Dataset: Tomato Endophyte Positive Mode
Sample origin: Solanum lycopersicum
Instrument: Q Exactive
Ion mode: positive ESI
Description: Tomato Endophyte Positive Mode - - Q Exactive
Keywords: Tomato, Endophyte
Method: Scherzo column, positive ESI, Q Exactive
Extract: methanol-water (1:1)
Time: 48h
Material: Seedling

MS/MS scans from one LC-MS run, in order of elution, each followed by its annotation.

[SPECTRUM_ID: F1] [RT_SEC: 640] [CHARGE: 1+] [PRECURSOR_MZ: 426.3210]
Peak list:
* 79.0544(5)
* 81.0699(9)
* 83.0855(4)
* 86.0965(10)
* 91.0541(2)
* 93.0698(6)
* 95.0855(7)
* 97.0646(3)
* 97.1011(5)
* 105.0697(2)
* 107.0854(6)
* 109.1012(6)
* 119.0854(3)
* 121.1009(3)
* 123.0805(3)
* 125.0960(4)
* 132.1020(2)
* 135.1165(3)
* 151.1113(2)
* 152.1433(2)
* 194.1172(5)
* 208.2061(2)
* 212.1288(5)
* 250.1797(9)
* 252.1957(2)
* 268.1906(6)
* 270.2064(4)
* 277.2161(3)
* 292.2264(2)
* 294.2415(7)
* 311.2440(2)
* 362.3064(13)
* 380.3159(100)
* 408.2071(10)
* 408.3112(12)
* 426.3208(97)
C24H44NO5+; most likely C24H43NO5 as [M+H]+. No structure assigned. Confidence 0.90.
Peaks: 426.3208: C24H44NO5+ precursor; 408.3112: C24H42NO4+ loss of H2O; 380.3159: C23H42NO3+ loss of CH2O2; 362.3064: C23H40NO2+ loss of CH2O2 + H2O; 268.1906: C15H26NO3+; 250.1797: C15H24NO2+; 212.1288: C11H18NO3+; 194.1172: C11H16NO2+; 125.0960: C8H13O+; 109.1012: C8H13+; 107.0854: C8H11+; 97.1011: C7H13+; 95.0855: C7H11+; 93.0698: C7H9+; 86.0965: C5H12N+; 83.0855: C6H11+; 81.0699: C6H9+; 79.0544: C6H7+

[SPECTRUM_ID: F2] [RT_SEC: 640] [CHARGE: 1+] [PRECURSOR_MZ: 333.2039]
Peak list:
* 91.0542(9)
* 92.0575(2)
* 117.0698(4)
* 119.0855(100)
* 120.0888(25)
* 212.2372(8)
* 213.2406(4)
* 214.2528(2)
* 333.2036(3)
C18H30NaO4+; most likely C18H30O4 as [M+Na]+. No structure assigned. Confidence 0.90.
Peaks: 333.2036: C18H30NaO4+ precursor; 119.0855: C9H11+; 91.0542: C7H7+

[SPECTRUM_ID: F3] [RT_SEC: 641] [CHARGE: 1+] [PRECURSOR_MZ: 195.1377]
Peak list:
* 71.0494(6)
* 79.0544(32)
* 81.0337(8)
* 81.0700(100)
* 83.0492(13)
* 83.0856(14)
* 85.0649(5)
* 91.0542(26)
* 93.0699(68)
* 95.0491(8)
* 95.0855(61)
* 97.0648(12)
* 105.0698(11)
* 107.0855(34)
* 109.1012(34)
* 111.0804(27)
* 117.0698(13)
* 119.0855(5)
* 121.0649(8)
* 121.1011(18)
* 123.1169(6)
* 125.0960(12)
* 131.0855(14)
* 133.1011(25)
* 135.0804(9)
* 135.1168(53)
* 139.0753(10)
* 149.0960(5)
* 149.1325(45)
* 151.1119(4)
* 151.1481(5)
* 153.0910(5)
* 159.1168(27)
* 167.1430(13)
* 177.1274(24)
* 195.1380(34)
Composition C12H19O2+; not identified further. Possibly formed in the source. Confidence 1.00.
Peaks: 195.1380: C12H19O2+ precursor; 177.1274: C12H17O+ loss of H2O; 167.1430: C11H19O+ loss of CO; 159.1168: C12H15+ loss of 2 H2O; 153.0910: C9H13O2+ loss of C3H6; 151.1481: C11H19+ loss of CO2; 151.1119: C10H15O+ loss of C2H4O; 149.1325: C11H17+ loss of CH2O2; 149.0960: C10H13O+ loss of C2H6O; 139.0753: C8H11O2+ loss of C4H8; 135.1168: C10H15+ loss of C2H4O2; 135.0804: C9H11O+ loss of C3H8O; 133.1011: C10H13+ loss of C2H6O2; 131.0855: C10H11+ loss of C2H8O2; 125.0960: C8H13O+ loss of C4H6O; 123.1169: C9H15+ loss of C3H4O2; 121.1011: C9H13+ loss of C3H6O2; 121.0649: C8H9O+ loss of C4H10O; 119.0855: C9H11+ loss of C3H8O2; 117.0698: C9H9+ loss of C3H10O2; 111.0804: C7H11O+ loss of C5H8O; 109.1012: C8H13+ loss of C4H6O2; 107.0855: C8H11+ loss of C4H8O2; 105.0698: C8H9+ loss of C4H10O2; 97.0648: C6H9O+ loss of C6H10O; 95.0855: C7H11+; 95.0491: C6H7O+; 93.0699: C7H9+; 91.0542: C7H7+; 85.0649: C5H9O+; 83.0856: C6H11+; 83.0492: C5H7O+; 81.0700: C6H9+; 81.0337: C5H5O+; 79.0544: C6H7+; 71.0494: C4H7O+

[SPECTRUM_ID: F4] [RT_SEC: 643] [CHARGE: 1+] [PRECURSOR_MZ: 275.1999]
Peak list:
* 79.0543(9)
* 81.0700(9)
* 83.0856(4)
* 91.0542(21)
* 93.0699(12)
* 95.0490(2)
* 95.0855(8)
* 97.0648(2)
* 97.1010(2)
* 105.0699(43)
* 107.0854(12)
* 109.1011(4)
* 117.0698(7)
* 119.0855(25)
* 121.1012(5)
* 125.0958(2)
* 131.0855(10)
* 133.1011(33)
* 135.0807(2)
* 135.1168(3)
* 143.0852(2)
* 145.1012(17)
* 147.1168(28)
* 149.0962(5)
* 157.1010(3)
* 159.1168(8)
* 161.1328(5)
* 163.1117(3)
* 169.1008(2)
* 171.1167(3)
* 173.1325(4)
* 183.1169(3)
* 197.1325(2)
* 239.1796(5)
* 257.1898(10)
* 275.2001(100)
Composition C18H27O2+; not identified further. Likely class: Fatty Acyls. Possibly formed in the source. Confidence 1.00.
Peaks: 275.2001: C18H27O2+ precursor; 257.1898: C18H25O+ loss of H2O; 239.1796: C18H23+ loss of 2 H2O; 197.1325: C15H17+ loss of C3H10O2; 173.1325: C13H17+; 171.1167: C13H15+; 163.1117: C11H15O+; 161.1328: C12H17+; 159.1168: C12H15+; 157.1010: C12H13+; 149.0962: C10H13O+; 147.1168: C11H15+; 145.1012: C11H13+; 143.0852: C11H11+; 135.1168: C10H15+; 135.0807: C9H11O+; 133.1011: C10H13+; 131.0855: C10H11+; 125.0958: C8H13O+; 121.1012: C9H13+; 119.0855: C9H11+; 117.0698: C9H9+; 109.1011: C8H13+; 107.0854: C8H11+; 105.0699: C8H9+; 97.1010: C7H13+; 97.0648: C6H9O+; 95.0855: C7H11+; 95.0490: C6H7O+; 93.0699: C7H9+; 91.0542: C7H7+; 83.0856: C6H11+; 81.0700: C6H9+; 79.0543: C6H7+

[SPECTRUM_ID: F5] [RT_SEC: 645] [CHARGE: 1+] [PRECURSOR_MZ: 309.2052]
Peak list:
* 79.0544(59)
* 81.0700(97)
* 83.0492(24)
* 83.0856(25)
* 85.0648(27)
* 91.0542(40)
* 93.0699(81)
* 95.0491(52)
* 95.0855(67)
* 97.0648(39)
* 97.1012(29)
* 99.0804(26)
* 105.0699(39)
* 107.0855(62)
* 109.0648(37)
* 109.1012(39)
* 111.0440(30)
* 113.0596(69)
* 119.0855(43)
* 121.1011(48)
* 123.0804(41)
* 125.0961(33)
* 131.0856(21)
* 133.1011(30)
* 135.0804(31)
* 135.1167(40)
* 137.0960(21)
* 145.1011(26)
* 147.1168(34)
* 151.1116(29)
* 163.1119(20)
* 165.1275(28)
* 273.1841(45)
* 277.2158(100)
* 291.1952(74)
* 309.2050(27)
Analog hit: FA 18:2;O3 | [M+H-2H2O]+ | delta +15.9949 | +O. Ion formula C18H29O4+. Reads as an extra oxygen (hydroxylated or oxidized form). The formula is firmer than the structure.
Peaks: 309.2050: C18H29O4+ precursor; 291.1952: C18H27O3+ loss of H2O; 273.1841: C18H25O2+ loss of 2 H2O; 165.1275: C11H17O+; 163.1119: C11H15O+; 151.1116: C10H15O+; 147.1168: C11H15+; 145.1011: C11H13+; 137.0960: C9H13O+; 135.1167: C10H15+; 135.0804: C9H11O+; 133.1011: C10H13+; 131.0856: C10H11+; 125.0961: C8H13O+; 123.0804: C8H11O+; 121.1011: C9H13+; 119.0855: C9H11+; 113.0596: C6H9O2+; 111.0440: C6H7O2+; 109.1012: C8H13+; 109.0648: C7H9O+; 107.0855: C8H11+; 105.0699: C8H9+; 99.0804: C6H11O+; 97.1012: C7H13+; 97.0648: C6H9O+; 95.0855: C7H11+; 95.0491: C6H7O+; 93.0699: C7H9+; 91.0542: C7H7+; 85.0648: C5H9O+; 83.0856: C6H11+; 83.0492: C5H7O+; 81.0700: C6H9+; 79.0544: C6H7+

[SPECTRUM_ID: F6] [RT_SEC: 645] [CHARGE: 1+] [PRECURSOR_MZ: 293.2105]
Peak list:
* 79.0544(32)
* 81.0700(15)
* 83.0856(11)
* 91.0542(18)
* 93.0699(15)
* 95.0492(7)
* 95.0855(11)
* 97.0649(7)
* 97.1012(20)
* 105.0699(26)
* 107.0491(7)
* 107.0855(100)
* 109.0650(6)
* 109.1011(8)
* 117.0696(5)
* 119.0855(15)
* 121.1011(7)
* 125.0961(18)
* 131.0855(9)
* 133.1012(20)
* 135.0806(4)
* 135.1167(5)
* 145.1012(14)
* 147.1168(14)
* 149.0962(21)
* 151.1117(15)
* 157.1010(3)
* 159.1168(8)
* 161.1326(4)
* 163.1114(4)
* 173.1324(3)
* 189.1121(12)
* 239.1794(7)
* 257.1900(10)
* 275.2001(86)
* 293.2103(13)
Composition C18H29O3+; not identified further. Confidence 0.99.
Peaks: 293.2103: C18H29O3+ precursor; 275.2001: C18H27O2+ loss of H2O; 257.1900: C18H25O+ loss of 2 H2O; 239.1794: C18H23+ loss of 3 H2O; 163.1114: C11H15O+; 161.1326: C12H17+; 159.1168: C12H15+; 151.1117: C10H15O+; 149.0962: C10H13O+; 147.1168: C11H15+; 145.1012: C11H13+; 135.1167: C10H15+; 133.1012: C10H13+; 131.0855: C10H11+; 125.0961: C8H13O+; 121.1011: C9H13+; 119.0855: C9H11+; 117.0696: C9H9+; 109.1011: C8H13+; 109.0650: C7H9O+; 107.0855: C8H11+; 107.0491: C7H7O+; 105.0699: C8H9+; 97.1012: C7H13+; 97.0649: C6H9O+; 95.0855: C7H11+; 95.0492: C6H7O+; 93.0699: C7H9+; 91.0542: C7H7+; 83.0856: C6H11+; 81.0700: C6H9+; 79.0544: C6H7+

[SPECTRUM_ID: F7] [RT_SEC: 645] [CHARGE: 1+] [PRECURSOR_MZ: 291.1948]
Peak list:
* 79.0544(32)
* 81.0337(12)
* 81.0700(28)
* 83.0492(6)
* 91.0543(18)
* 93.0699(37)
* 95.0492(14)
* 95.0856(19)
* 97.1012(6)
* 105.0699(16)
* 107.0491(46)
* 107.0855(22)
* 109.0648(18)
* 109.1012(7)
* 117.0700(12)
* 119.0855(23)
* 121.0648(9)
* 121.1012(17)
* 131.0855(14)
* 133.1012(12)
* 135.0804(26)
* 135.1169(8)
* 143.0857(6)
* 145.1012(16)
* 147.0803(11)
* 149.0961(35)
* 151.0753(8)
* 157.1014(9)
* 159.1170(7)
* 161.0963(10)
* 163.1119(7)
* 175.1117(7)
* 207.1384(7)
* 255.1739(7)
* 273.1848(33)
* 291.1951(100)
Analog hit: 5-[2-(furan-3-yl)ethyl]-8a-(hydroxymethyl)-5,6-dimethyl-3,4,4a,6,7,8-hexahydronaphthalene-1-carboxylic acid | CC1CCC2(CO)C(C(=O)O)=CCCC2C1(C)CCc1ccoc1 | [M+H]+ | delta -42.0106 | -C2H2O. That gives C18H26O3 ([M+H]+). Treat the relationship as a lead only. Co-elutes with F5, which gives this ion as a fragment: possibly formed in the source.
Peaks: 291.1951: C18H27O3+ precursor; 273.1848: C18H25O2+ loss of H2O; 255.1739: C18H23O+ loss of 2 H2O; 163.1119: C11H15O+; 161.0963: C11H13O+; 159.1170: C12H15+; 157.1014: C12H13+; 151.0753: C9H11O2+; 149.0961: C10H13O+; 147.0803: C10H11O+; 145.1012: C11H13+; 143.0857: C11H11+; 135.1169: C10H15+; 135.0804: C9H11O+; 133.1012: C10H13+; 131.0855: C10H11+; 121.1012: C9H13+; 121.0648: C8H9O+; 119.0855: C9H11+; 117.0700: C9H9+; 109.1012: C8H13+; 109.0648: C7H9O+; 107.0855: C8H11+; 107.0491: C7H7O+; 105.0699: C8H9+; 95.0856: C7H11+; 95.0492: C6H7O+; 93.0699: C7H9+; 91.0543: C7H7+; 83.0492: C5H7O+; 81.0700: C6H9+; 81.0337: C5H5O+; 79.0544: C6H7+

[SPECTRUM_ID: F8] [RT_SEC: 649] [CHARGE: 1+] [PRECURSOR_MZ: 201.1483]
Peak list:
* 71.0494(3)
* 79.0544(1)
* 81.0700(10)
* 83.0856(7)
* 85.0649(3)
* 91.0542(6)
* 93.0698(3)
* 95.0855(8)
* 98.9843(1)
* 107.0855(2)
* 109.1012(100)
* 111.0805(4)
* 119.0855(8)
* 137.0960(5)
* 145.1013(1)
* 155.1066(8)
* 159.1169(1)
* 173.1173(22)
Composition C11H21O3+; not identified further. Confidence 1.00.
Peaks: 173.1173: C9H17O3+ loss of C2H4; 155.1066: C9H15O2+ loss of C2H6O; 137.0960: C9H13O+ loss of C2H8O2; 119.0855: C9H11+ loss of C2H10O3; 111.0805: C7H11O+ loss of C4H10O2; 109.1012: C8H13+ loss of C3H8O3; 95.0855: C7H11+; 91.0542: C7H7+; 83.0856: C6H11+; 81.0700: C6H9+

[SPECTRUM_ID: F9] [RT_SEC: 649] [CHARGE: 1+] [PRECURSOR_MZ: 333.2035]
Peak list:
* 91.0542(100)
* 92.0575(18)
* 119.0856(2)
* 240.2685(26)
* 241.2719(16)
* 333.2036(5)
C18H30NaO4+; most likely C18H30O4 as [M+Na]+. No structure assigned. Confidence 0.98.
Peaks: 333.2036: C18H30NaO4+ precursor; 91.0542: C7H7+

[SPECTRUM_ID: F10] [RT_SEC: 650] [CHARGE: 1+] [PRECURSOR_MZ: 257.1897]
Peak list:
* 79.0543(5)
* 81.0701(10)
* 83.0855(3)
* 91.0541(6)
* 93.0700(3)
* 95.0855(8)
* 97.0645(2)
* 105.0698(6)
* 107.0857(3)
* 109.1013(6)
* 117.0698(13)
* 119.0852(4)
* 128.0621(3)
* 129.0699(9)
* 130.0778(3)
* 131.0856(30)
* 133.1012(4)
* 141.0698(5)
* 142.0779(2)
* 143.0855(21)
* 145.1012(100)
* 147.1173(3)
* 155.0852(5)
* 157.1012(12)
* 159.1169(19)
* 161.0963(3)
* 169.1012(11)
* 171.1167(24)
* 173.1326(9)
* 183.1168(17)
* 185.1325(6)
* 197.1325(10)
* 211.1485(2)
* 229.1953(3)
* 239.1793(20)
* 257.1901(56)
Composition C18H25O+; not identified further. Confidence 1.00.
Peaks: 257.1901: C18H25O+ precursor; 239.1793: C18H23+ loss of H2O; 197.1325: C15H17+ loss of C3H8O; 185.1325: C14H17+ loss of C4H8O; 183.1168: C14H15+ loss of C4H10O; 173.1326: C13H17+ loss of C5H8O; 171.1167: C13H15+ loss of C5H10O; 169.1012: C13H13+ loss of C5H12O; 159.1169: C12H15+ loss of C6H10O; 157.1012: C12H13+; 155.0852: C12H11+; 145.1012: C11H13+; 143.0855: C11H11+; 141.0698: C11H9+; 131.0856: C10H11+; 129.0699: C10H9+; 117.0698: C9H9+; 109.1013: C8H13+; 105.0698: C8H9+; 95.0855: C7H11+; 91.0541: C7H7+; 81.0701: C6H9+; 79.0543: C6H7+

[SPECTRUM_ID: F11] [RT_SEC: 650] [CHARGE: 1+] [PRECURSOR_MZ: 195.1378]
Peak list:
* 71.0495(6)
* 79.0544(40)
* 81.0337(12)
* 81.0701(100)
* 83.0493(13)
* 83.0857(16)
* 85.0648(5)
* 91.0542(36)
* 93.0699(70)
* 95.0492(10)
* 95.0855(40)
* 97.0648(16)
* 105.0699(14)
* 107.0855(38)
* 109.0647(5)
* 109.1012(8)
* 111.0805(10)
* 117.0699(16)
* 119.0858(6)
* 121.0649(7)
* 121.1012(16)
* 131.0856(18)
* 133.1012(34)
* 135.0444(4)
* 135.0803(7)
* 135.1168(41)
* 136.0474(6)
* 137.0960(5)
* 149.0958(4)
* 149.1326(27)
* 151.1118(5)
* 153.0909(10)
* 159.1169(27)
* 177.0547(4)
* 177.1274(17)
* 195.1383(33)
Composition C12H19O2+; not identified further. Possibly formed in the source. Confidence 1.00.
Peaks: 195.1383: C12H19O2+ precursor; 177.1274: C12H17O+ loss of H2O; 159.1169: C12H15+ loss of 2 H2O; 153.0909: C9H13O2+ loss of C3H6; 151.1118: C10H15O+ loss of C2H4O; 149.1326: C11H17+ loss of CH2O2; 149.0958: C10H13O+ loss of C2H6O; 137.0960: C9H13O+ loss of C3H6O; 135.1168: C10H15+ loss of C2H4O2; 135.0803: C9H11O+ loss of C3H8O; 133.1012: C10H13+ loss of C2H6O2; 131.0856: C10H11+ loss of C2H8O2; 121.1012: C9H13+ loss of C3H6O2; 121.0649: C8H9O+ loss of C4H10O; 119.0858: C9H11+ loss of C3H8O2; 117.0699: C9H9+ loss of C3H10O2; 111.0805: C7H11O+ loss of C5H8O; 109.1012: C8H13+ loss of C4H6O2; 109.0647: C7H9O+ loss of C5H10O; 107.0855: C8H11+ loss of C4H8O2; 105.0699: C8H9+ loss of C4H10O2; 97.0648: C6H9O+ loss of C6H10O; 95.0855: C7H11+; 95.0492: C6H7O+; 93.0699: C7H9+; 91.0542: C7H7+; 85.0648: C5H9O+; 83.0857: C6H11+; 83.0493: C5H7O+; 81.0701: C6H9+; 81.0337: C5H5O+; 79.0544: C6H7+; 71.0495: C4H7O+

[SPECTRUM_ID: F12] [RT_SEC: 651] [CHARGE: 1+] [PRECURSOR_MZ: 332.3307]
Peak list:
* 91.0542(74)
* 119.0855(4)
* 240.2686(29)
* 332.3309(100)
Benzyl-dimethyl-tetradecylammonium, CCCCCCCCCCCCCC[N+](C)(C)Cc1ccccc1 or a close isomer (C23H42N, [M]+). Confidence 0.99.
Peaks: 332.3309: C23H42N+ precursor; 240.2686: C16H34N+ loss of C7H8; 119.0855: C9H11+; 91.0542: C7H7+
Candidates for C23H42N [M]+, with the chance of each: Benzyl-dimethyl-tetradecylammonium, CCCCCCCCCCCCCC[N+](C)(C)Cc1ccccc1, p=0.99; none of these, p=0.01

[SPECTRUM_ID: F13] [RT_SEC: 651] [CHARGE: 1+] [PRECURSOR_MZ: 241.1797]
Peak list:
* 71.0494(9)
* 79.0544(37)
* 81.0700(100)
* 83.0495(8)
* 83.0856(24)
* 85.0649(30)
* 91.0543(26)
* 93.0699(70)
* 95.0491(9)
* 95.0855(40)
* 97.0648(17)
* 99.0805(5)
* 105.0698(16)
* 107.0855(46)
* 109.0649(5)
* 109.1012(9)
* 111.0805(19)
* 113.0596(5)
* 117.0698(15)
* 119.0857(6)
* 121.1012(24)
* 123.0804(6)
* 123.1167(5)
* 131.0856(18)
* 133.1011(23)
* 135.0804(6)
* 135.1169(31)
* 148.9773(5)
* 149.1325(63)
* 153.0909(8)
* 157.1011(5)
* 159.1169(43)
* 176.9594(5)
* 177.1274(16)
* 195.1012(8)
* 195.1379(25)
Composition C14H25O3+; not identified further. Confidence 0.98.
Peaks: 195.1379: C12H19O2+ loss of C2H6O; 177.1274: C12H17O+ loss of C2H8O2; 159.1169: C12H15+ loss of C2H10O3; 157.1011: C12H13+ loss of C2H12O3; 153.0909: C9H13O2+ loss of C5H12O; 149.1325: C11H17+ loss of C3H8O3; 135.1169: C10H15+; 131.0856: C10H11+; 123.1167: C9H15+; 123.0804: C8H11O+; 121.1012: C9H13+; 119.0857: C9H11+; 117.0698: C9H9+; 113.0596: C6H9O2+; 111.0805: C7H11O+; 109.1012: C8H13+; 109.0649: C7H9O+; 107.0855: C8H11+; 105.0698: C8H9+; 99.0805: C6H11O+; 97.0648: C6H9O+; 95.0855: C7H11+; 95.0491: C6H7O+; 93.0699: C7H9+; 91.0543: C7H7+; 85.0649: C5H9O+; 83.0856: C6H11+; 83.0495: C5H7O+; 81.0700: C6H9+; 79.0544: C6H7+; 71.0494: C4H7O+

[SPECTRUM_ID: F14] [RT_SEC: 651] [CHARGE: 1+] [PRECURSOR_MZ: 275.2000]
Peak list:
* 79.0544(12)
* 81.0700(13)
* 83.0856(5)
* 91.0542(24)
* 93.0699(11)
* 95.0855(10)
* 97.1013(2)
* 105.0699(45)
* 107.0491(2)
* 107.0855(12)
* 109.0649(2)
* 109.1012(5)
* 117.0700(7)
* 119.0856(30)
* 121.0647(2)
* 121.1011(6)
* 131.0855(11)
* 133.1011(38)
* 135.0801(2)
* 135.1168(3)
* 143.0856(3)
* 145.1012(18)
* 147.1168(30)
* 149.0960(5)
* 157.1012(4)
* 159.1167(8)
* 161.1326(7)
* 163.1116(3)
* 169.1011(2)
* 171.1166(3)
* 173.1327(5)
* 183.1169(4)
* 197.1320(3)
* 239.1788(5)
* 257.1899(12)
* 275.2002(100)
Composition C18H27O2+; not identified further. Confidence 1.00.
Peaks: 275.2002: C18H27O2+ precursor; 257.1899: C18H25O+ loss of H2O; 239.1788: C18H23+ loss of 2 H2O; 197.1320: C15H17+ loss of C3H10O2; 173.1327: C13H17+; 171.1166: C13H15+; 163.1116: C11H15O+; 161.1326: C12H17+; 159.1167: C12H15+; 157.1012: C12H13+; 149.0960: C10H13O+; 147.1168: C11H15+; 145.1012: C11H13+; 143.0856: C11H11+; 135.1168: C10H15+; 135.0801: C9H11O+; 133.1011: C10H13+; 131.0855: C10H11+; 121.1011: C9H13+; 121.0647: C8H9O+; 119.0856: C9H11+; 117.0700: C9H9+; 109.1012: C8H13+; 109.0649: C7H9O+; 107.0855: C8H11+; 107.0491: C7H7O+; 105.0699: C8H9+; 97.1013: C7H13+; 95.0855: C7H11+; 93.0699: C7H9+; 91.0542: C7H7+; 83.0856: C6H11+; 81.0700: C6H9+; 79.0544: C6H7+

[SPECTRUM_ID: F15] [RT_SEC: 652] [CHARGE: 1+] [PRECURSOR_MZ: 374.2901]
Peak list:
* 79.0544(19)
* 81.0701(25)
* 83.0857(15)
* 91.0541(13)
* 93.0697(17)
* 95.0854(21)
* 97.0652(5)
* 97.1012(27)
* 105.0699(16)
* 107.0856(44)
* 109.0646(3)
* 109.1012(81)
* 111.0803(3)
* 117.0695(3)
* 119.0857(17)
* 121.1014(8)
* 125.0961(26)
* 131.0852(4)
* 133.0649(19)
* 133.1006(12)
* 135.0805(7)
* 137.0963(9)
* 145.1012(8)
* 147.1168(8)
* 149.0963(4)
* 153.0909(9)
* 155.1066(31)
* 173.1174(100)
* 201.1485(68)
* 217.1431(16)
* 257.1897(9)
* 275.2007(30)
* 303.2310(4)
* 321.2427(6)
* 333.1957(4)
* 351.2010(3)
Composition C20H40NO5+; not identified further. Confidence 0.92.
Peaks: 321.2427: C20H33O3+ loss of 2 H2O + NH3; 275.2007: C18H27O2+ loss of C2H13NO3; 257.1897: C18H25O+; 217.1431: C11H21O4+; 201.1485: C11H21O3+; 173.1174: C9H17O3+; 155.1066: C9H15O2+; 153.0909: C9H13O2+; 147.1168: C11H15+; 145.1012: C11H13+; 137.0963: C9H13O+; 135.0805: C9H11O+; 133.1006: C10H13+; 133.0649: C9H9O+; 125.0961: C8H13O+; 121.1014: C9H13+; 119.0857: C9H11+; 109.1012: C8H13+; 107.0856: C8H11+; 105.0699: C8H9+; 97.1012: C7H13+; 97.0652: C6H9O+; 95.0854: C7H11+; 93.0697: C7H9+; 91.0541: C7H7+; 83.0857: C6H11+; 81.0701: C6H9+; 79.0544: C6H7+

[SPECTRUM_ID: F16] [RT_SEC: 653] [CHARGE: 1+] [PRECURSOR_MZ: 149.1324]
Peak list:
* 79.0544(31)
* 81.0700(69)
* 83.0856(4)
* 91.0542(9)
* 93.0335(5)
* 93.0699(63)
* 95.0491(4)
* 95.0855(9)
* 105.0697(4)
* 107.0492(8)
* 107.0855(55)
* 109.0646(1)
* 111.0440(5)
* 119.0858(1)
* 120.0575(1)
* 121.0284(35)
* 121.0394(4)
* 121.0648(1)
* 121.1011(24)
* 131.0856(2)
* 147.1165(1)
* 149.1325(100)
Composition C11H17+; not identified further. Confidence 1.00.
Peaks: 149.1325: C11H17+ precursor; 121.1011: C9H13+ loss of C2H4; 107.0855: C8H11+ loss of C3H6; 105.0697: C8H9+ loss of C3H8; 95.0855: C7H11+ loss of C4H6; 93.0699: C7H9+ loss of C4H8; 91.0542: C7H7+ loss of C4H10; 83.0856: C6H11+ loss of C5H6; 81.0700: C6H9+ loss of C5H8; 79.0544: C6H7+ loss of C5H10

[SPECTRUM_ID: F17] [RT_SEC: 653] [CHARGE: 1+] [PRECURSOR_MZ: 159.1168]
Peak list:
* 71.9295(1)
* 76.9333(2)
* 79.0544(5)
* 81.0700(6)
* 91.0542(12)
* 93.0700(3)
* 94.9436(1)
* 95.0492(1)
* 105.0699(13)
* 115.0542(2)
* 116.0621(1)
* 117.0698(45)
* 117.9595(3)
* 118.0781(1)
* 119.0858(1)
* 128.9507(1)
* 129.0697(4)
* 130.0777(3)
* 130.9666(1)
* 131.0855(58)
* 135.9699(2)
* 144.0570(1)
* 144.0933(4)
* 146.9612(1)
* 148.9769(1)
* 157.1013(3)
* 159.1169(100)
Composition C12H15+; not identified further. Confidence 1.00.
Peaks: 159.1169: C12H15+ precursor; 131.0855: C10H11+ loss of C2H4; 129.0697: C10H9+ loss of C2H6; 117.0698: C9H9+ loss of C3H6; 105.0699: C8H9+ loss of C4H6; 93.0700: C7H9+ loss of C5H6; 91.0542: C7H7+ loss of C5H8; 81.0700: C6H9+ loss of C6H6; 79.0544: C6H7+ loss of C6H8

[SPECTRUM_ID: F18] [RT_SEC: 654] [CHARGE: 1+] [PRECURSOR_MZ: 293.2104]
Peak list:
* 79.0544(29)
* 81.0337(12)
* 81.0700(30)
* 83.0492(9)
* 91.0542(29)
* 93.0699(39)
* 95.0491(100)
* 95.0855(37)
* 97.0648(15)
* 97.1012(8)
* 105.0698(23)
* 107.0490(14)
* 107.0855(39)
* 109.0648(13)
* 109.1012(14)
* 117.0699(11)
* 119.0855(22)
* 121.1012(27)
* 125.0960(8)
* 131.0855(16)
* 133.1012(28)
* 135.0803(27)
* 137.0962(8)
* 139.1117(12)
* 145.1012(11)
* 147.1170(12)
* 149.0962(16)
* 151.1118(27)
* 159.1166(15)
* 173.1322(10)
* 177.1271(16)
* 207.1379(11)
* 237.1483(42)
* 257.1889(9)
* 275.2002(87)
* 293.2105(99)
Composition C18H29O3+; not identified further. Confidence 1.00.
Peaks: 293.2105: C18H29O3+ precursor; 275.2002: C18H27O2+ loss of H2O; 257.1889: C18H25O+ loss of 2 H2O; 237.1483: C14H21O3+ loss of C4H8; 207.1379: C13H19O2+ loss of C5H10O; 177.1271: C12H17O+; 173.1322: C13H17+; 159.1166: C12H15+; 151.1118: C10H15O+; 149.0962: C10H13O+; 147.1170: C11H15+; 145.1012: C11H13+; 139.1117: C9H15O+; 137.0962: C9H13O+; 135.0803: C9H11O+; 133.1012: C10H13+; 131.0855: C10H11+; 125.0960: C8H13O+; 121.1012: C9H13+; 119.0855: C9H11+; 117.0699: C9H9+; 109.1012: C8H13+; 109.0648: C7H9O+; 107.0855: C8H11+; 107.0490: C7H7O+; 105.0698: C8H9+; 97.1012: C7H13+; 97.0648: C6H9O+; 95.0855: C7H11+; 95.0491: C6H7O+; 93.0699: C7H9+; 91.0542: C7H7+; 83.0492: C5H7O+; 81.0700: C6H9+; 81.0337: C5H5O+; 79.0544: C6H7+
